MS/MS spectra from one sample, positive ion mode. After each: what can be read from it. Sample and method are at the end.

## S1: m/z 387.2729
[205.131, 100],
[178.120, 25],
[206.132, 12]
Ion formula C20H36N4NaO2+; adduct and structure open. RT 3.5 min.
Peak formulas, by exact mass: 178.120 C9H17NNaO+ | 205.131 C10H18N2NaO+ (C10H18N2O lost)

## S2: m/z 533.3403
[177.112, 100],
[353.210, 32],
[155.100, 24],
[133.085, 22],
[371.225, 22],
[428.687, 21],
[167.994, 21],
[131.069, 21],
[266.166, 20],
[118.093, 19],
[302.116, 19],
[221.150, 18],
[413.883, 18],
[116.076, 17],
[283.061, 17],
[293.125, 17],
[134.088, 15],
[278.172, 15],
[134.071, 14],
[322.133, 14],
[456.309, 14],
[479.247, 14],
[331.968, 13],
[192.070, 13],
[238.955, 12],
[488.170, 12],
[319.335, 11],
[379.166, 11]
No confident match or formula. RT 3.7 min.

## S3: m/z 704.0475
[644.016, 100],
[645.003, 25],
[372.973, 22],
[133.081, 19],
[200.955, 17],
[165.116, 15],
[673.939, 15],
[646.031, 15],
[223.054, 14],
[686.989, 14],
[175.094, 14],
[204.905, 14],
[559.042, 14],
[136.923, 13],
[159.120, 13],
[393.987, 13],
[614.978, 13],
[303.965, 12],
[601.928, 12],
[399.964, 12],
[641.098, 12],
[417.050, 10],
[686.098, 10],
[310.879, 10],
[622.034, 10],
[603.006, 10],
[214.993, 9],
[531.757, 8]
C34H17BrF2N7O4+ fits the precursor and fragments; [M+H]+ of C34H16BrF2N7O4. Structure not assigned. RT 3.9 min.
Peak formulas, by exact mass: 136.923 C2H2BrO2+

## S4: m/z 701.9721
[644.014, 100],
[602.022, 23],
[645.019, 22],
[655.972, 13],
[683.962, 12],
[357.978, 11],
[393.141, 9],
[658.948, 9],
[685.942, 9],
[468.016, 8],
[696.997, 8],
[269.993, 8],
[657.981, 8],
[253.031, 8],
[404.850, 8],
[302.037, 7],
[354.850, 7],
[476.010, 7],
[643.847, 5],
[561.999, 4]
Best formula C22H15BrFN9O10 as [M+K]+; not identified further. RT 1.7 min.
Peak formulas, by exact mass: 602.022 C21H14BrFN9O7+ (CHKO3 lost) | 644.014 C22H15BrN9O10+ (FK lost) | 655.972 C21H13BrFKN9O8+ (CH2O2 lost) | 657.981 C21H15BrFKN9O8+ (CO2 lost) | 683.962 C22H13BrFKN9O9+ (H2O lost) | 685.942 C21H11BrFKN9O10+ (CH4 lost)

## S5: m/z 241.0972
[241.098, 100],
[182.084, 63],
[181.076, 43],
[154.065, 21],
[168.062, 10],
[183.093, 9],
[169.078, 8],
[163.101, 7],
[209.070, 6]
C14H13N2O2+; most likely C14H12N2O2 as [M+H]+. No structure assigned. RT 2.9 min.
Peak formulas, by exact mass: 154.065 C11H8N+ (C3H5NO2 lost) | 181.076 C12H9N2+ (C2H4O2 lost) | 209.070 C13H9N2O+ (CH4O lost) | 241.098 C14H13N2O2+ precursor

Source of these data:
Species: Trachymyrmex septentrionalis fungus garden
Mass spectrometer: maXis
Sample: latitude and longitude as deposited: 33.08 N, 81.77 W; extract: dichloromethane-methanol 2:1; method: reverse phase C18, ESI positive, maXis Q-TOF; material: fungus garden
Data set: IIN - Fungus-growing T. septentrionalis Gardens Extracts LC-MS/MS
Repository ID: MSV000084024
